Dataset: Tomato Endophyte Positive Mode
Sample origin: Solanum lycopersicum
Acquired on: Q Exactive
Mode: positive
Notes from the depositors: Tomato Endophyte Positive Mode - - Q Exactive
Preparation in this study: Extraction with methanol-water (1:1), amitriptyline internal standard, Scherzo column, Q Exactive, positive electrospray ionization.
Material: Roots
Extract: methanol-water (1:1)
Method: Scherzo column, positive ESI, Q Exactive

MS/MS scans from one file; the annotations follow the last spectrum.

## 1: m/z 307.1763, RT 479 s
177.055|1.00 [C10H9O3+ feruloyl acylium] 307.176|0.63 [precursor] 145.029|0.36 [C9H5O2+] 114.103|0.14 [C5H12N3+ from *CCCCN=C(N)N] 290.150|0.09
248.128|0.05 115.087|0.04 247.144|0.04 117.034|0.04 72.081|0.03 [C4H10N+]
131.129|0.03 [C5H15N4+ from *NCCCCN=C(N)N] 149.060|0.02 84.081|0.01 81.070|0.01 157.109|0.01
116.107|0.01 200.147|0.01 97.076|0.01
## 2: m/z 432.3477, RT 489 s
414.337|1.00 [C27H44NO2+ (H2O lost)] 273.221|0.48 [C19H29O+] 161.133|0.36 [C12H17+] 432.348|0.35 [precursor] 255.211|0.22 [C19H27+]
84.081|0.13 [C5H10N+] 147.117|0.08 [C11H15+] 415.321|0.07 [C27H43O3+ (NH3 lost)] 159.117|0.05 [C12H15+] 385.310|0.04 [C26H41O2+ (CH5NO lost)]
149.096|0.04 [C10H13O+] 107.086|0.04 112.076|0.04 131.086|0.04 145.101|0.04
121.101|0.03 105.070|0.03 163.112|0.03 173.133|0.03 135.117|0.03
133.101|0.03 140.107|0.03 119.086|0.02 95.086|0.02 81.070|0.02
93.070|0.02 85.065|0.02 357.280|0.02
## 3: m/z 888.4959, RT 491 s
870.485|1.00 [C44H72NO16+ (H2O lost)] 255.211|0.76 [C19H27+] 84.081|0.67 [C5H10N+] 85.029|0.62 [C4H5O2+] 161.133|0.55 [C12H17+]
73.029|0.50 [C3H5O2+] 97.029|0.49 [C5H5O2+] 273.221|0.44 [C19H29O+] 115.039|0.27 [C5H7O3+] 147.117|0.26 [C11H15+]
888.498|0.26 [precursor] 131.086|0.22 [C10H11+] 145.101|0.21 [C11H13+] 414.337|0.20 [C27H44NO2+] 112.076|0.20 [C6H10NO+]
145.050|0.18 [C6H9O4+] 159.117|0.18 [C12H15+] 127.039|0.18 [C6H7O3+] 105.070|0.16 [C8H9+] 173.133|0.15 [C13H17+]
107.086|0.15 [C8H11+] 149.096|0.14 [C10H13O+] 91.039|0.13 [C3H7O3+] 133.101|0.11 [C10H13+] 95.086|0.11 [C7H11+]
121.102|0.11 [C9H13+] 140.107|0.11 [C8H14NO+] 81.070|0.10 [C6H9+]
## 4: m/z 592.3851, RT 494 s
574.375|1.00 [C33H52NO7+ (H2O lost)] 112.076|0.16 [C6H10NO+] 84.081|0.15 [C5H10N+] 592.385|0.14 [precursor] 253.195|0.14 [C19H25+]
157.101|0.11 [C12H13+] 271.206|0.07 [C19H27O+] 147.117|0.05 [C11H15+] 91.039|0.04 [C3H7O3+] 133.101|0.04 [C10H13+]
159.117|0.04 [C12H15+] 131.086|0.04 97.029|0.04 145.102|0.03 107.086|0.03
433.258|0.03 121.101|0.03 85.029|0.03 575.358|0.03 109.101|0.03
149.096|0.03 105.070|0.02 197.132|0.02 124.112|0.02 171.117|0.02
81.070|0.02 140.107|0.02 143.086|0.02
## 5: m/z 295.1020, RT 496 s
73.029|1.00 [C3H5O2+] 115.039|0.70 [C5H7O3+] 97.029|0.64 [C5H5O2+] 85.029|0.55 [C4H5O2+] 127.039|0.14 [C6H7O3+]
145.050|0.14 [C6H9O4+] 133.050|0.12 [C5H9O4+] 71.013|0.08 [C3H3O2+] 87.044|0.06 [C4H7O2+] 163.060|0.04
109.029|0.03 91.039|0.03 81.034|0.03 150.078|0.03 241.071|0.02
99.044|0.02 103.039|0.02
## 6: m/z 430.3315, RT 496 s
412.322|1.00 [C27H42NO2+ (H2O lost)] 430.332|0.31 [precursor] 271.206|0.27 [C19H27O+] 253.195|0.20 [C19H25+] 84.081|0.13 [C5H10N+]
157.101|0.12 [C12H13+] 216.123|0.11 159.117|0.07 [C12H15+] 112.076|0.07 [C6H10NO+] 147.117|0.06 [C11H15+]
161.133|0.06 [C12H17+] 121.101|0.06 [C9H13+] 140.107|0.05 [C8H14NO+] 273.221|0.05 [C19H29O+] 145.101|0.05 [C11H13+]
413.305|0.05 [C27H41O3+ (NH3 lost)] 133.101|0.04 [C10H13+] 159.065|0.04 109.101|0.04 123.117|0.04
81.070|0.04 131.086|0.03 171.117|0.03 107.086|0.03 255.211|0.03
149.096|0.03 383.296|0.03 95.086|0.03
## 7: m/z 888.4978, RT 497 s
870.486|1.00 [C44H72NO16+ (H2O lost)] 112.076|0.65 [C6H10NO+] 84.081|0.56 [C5H10N+] 73.029|0.27 [C3H5O2+] 255.211|0.27 [C19H27+]
85.029|0.26 [C4H5O2+] 97.029|0.22 [C5H5O2+] 161.133|0.21 [C12H17+] 115.039|0.12 [C5H7O3+] 414.337|0.11 [C27H44NO2+]
273.221|0.11 [C19H29O+] 147.117|0.11 [C11H15+] 124.112|0.10 [C8H14N+] 140.107|0.09 [C8H14NO+] 145.101|0.08 [C11H13+]
127.039|0.08 [C6H7O3+] 105.070|0.08 [C8H9+] 888.496|0.07 [precursor] 159.117|0.07 [C12H15+] 145.050|0.07 [C6H9O4+]
131.086|0.07 [C10H11+] 121.101|0.07 [C9H13+] 149.096|0.06 [C10H13O+] 93.070|0.06 [C7H9+] 107.086|0.05 [C8H11+]
119.086|0.05 [C9H11+] 81.070|0.05 [C6H9+] 173.132|0.05 [C13H17+]
## 8: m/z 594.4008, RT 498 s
576.391|1.00 [C33H54NO7+ (H2O lost)] 255.211|0.27 [C19H27+] 161.133|0.19 [C12H17+] 84.081|0.19 [C5H10N+] 112.076|0.17 [C6H10NO+]
594.401|0.15 [precursor] 435.275|0.10 [C25H39O6+] 147.117|0.09 [C11H15+] 159.117|0.05 [C12H15+] 85.029|0.05 [C4H5O2+]
91.039|0.05 [C3H7O3+] 145.101|0.05 [C11H13+] 131.086|0.04 [C10H11+] 173.133|0.04 [C13H17+] 577.376|0.04
97.029|0.04 107.086|0.03 273.221|0.03 121.101|0.03 149.096|0.03
105.070|0.03 140.107|0.03 133.101|0.03 95.086|0.03 119.086|0.02
73.029|0.02 93.070|0.02 81.070|0.02
## 9: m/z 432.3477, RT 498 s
414.337|1.00 [C27H44NO2+ (H2O lost)] 273.221|0.32 [C19H29O+] 161.133|0.26 [C12H17+] 432.348|0.20 [precursor] 255.211|0.16 [C19H27+]
84.081|0.12 [C5H10N+] 112.076|0.09 [C6H10NO+] 147.117|0.05 [C11H15+] 159.117|0.04 [C12H15+] 177.055|0.04
415.321|0.03 145.102|0.03 107.086|0.03 131.086|0.03 173.133|0.03
385.311|0.03 149.096|0.03 121.101|0.02 140.107|0.02 163.112|0.02
105.070|0.02 119.086|0.02 135.117|0.02 93.070|0.02 95.086|0.02
133.101|0.02 81.070|0.01 145.028|0.01
## 10: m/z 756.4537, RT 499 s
738.444|1.00 [C39H64NO12+ (H2O lost)] 255.211|0.25 [C19H27+] 85.029|0.22 [C4H5O2+] 756.454|0.20 [precursor] 84.081|0.19 [C5H10N+]
161.133|0.16 [C12H17+] 112.076|0.12 [C6H10NO+] 97.029|0.09 [C5H5O2+] 273.221|0.08 [C19H29O+] 147.117|0.08 [C11H15+]
127.039|0.08 [C6H7O3+] 145.050|0.06 [C6H9O4+] 91.039|0.06 [C3H7O3+] 597.330|0.05 [C31H49O11+] 159.117|0.05 [C12H15+]
145.101|0.05 [C11H13+] 131.086|0.04 [C10H11+] 105.070|0.04 [C8H9+] 173.132|0.04 739.428|0.04
121.101|0.03 149.097|0.03 107.086|0.03 133.101|0.03 140.107|0.03
109.029|0.02 93.070|0.02 91.054|0.02
## 11: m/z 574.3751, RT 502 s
574.375|1.00 [precursor] 178.123|0.14 [C11H16NO+] 253.195|0.12 [C19H25+] 157.102|0.09 [C12H13+] 164.107|0.08 [C10H14NO+]
85.029|0.05 [C4H5O2+] 147.117|0.05 [C11H15+] 133.101|0.05 [C10H13+] 159.117|0.05 [C12H15+] 112.076|0.04 [C6H10NO+]
91.039|0.04 [C3H7O3+] 97.029|0.04 [C5H5O2+] 84.081|0.04 [C5H10N+] 145.101|0.03 [C11H13+] 121.101|0.03 [C9H13+]
556.365|0.03 [C33H50NO6+ (H2O lost)] 142.123|0.03 [C8H16NO+] 394.310|0.03 [C27H40NO+] 81.070|0.03 [C6H9+] 131.086|0.03 [C10H11+]
109.101|0.03 [C8H13+] 171.117|0.03 [C13H15+] 73.029|0.03 [C3H5O2+] 143.086|0.02 [C11H11+] 105.070|0.02 [C8H9+]
107.086|0.02 [C8H11+] 150.128|0.02 [C10H16N+] 119.086|0.02 [C9H11+]
## 12: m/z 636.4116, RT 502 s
576.391|1.00 [C33H54NO7+ (C2H4O2 lost)] 636.412|0.51 [precursor] 255.211|0.49 [C19H27+] 161.133|0.31 [C12H17+] 547.363|0.16 [C32H51O7+ (C3H7NO2 lost)]
435.275|0.15 [C25H39O6+] 84.081|0.14 [C5H10N+] 149.096|0.14 [C10H13O+] 131.086|0.14 [C10H11+] 147.117|0.12 [C11H15+]
145.101|0.11 [C11H13+] 85.029|0.09 [C4H5O2+] 91.039|0.09 [C3H7O3+] 159.117|0.08 [C12H15+] 107.086|0.08 [C8H11+]
163.112|0.08 [C11H15O+] 121.101|0.07 [C9H13+] 105.070|0.07 [C8H9+] 173.133|0.06 [C13H17+] 97.028|0.06 [C5H5O2+]
558.379|0.06 [C33H52NO6+ (C2H6O3 lost)] 618.402|0.06 [C35H56NO8+ (H2O lost)] 162.128|0.06 [C11H16N+] 93.070|0.05 [C7H9+] 273.222|0.05 [C19H29O+]
140.107|0.05 [C8H14NO+] 81.070|0.05 [C6H9+] 119.086|0.05 [C9H11+]

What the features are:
1 (307.1763): Level 2: Feruloyl agmatine | C15H22N4O3 | [M+H]+ | c1c(C=CC(=O)NCCCCN=C(N)N)ccc(O)c1OC
2 (432.3477): C27H46NO3+; most likely C27H45NO3 as [M+H]+. No structure assigned.
Possible structures for C27H45NO3 [M+H]+ (probability): CC1CNC2(OC3CC4C5CCC6CC(O)CCC6(C)C5CCC4(C)C3C2C)C(O)C1 0.10; none of these 0.90
3 (888.4959): C44H74NO17+; most likely C44H73NO17 as [M+H]+. No structure assigned. Class: Steroids and steroid derivatives.
4 (592.3851): C33H54NO8+; most likely C33H53NO8 as [M+H]+. No structure assigned. Class: Steroids and steroid derivatives.
Possible structures for C33H53NO8 [M+H]+ (probability): CC1CNC2(OC3CC4C5CC=C6CC(OC7OC(CO)C(O)C(O)C7O)CCC6(C)C5CCC4(C)C3C2C)C(O)C1 (in silico) 0.15; none of these 0.85
5 (295.1020): Ion formula C11H19O9+; adduct and structure open.
6 (430.3315): Ion formula C27H44NO3+; adduct and structure open.
7 (888.4978): C44H74NO17+; most likely C44H73NO17 as [M+H]+. No structure assigned.
8 (594.4008): C33H56NO8+; most likely C33H55NO8 as [M+H]+. No structure assigned. Class: Steroids and steroid derivatives.
Possible structures for C33H55NO8 [M+H]+ (probability): CC1CNC2(OC3CC4C5CCC6CC(OC7OC(CO)C(O)C(O)C7O)CCC6(C)C5CCC4(C)C3C2C)C(O)C1 (in silico) 0.12; none of these 0.88
9 (432.3477): C27H46NO3+; most likely C27H45NO3 as [M+H]+. No structure assigned.
Possible structures for C27H45NO3 [M+H]+ (probability): CC1CNC2(OC3CC4C5CCC6CC(O)CCC6(C)C5CCC4(C)C3C2C)C(O)C1 0.10; none of these 0.90
10 (756.4537): C39H66NO13+; most likely C39H65NO13 as [M+H]+. No structure assigned.
Possible structures for C39H65NO13 [M+H]+ (probability): CC1CNC2(OC3CC4C5CCC6CC(OC7OC(CO)C(OC8OC(CO)C(O)C(O)C8O)C(O)C7O)CCC6(C)C5CCC4(C)C3C2C)C(O)C1 (in silico) 0.07; CC1CNC2(OC3CC4C5CCC6CC(OC7OC(CO)C(O)C(O)C7OC7OC(CO)C(O)C(O)C7O)CCC6(C)C5CCC4(C)C3C2C)C(O)C1 (in silico) 0.06; none of these 0.87
11 (574.3751): Ion formula C33H52NO7+; adduct and structure open. Class: Steroids and steroid derivatives.
12 (636.4116): Ion formula C35H58NO9+; adduct and structure open.
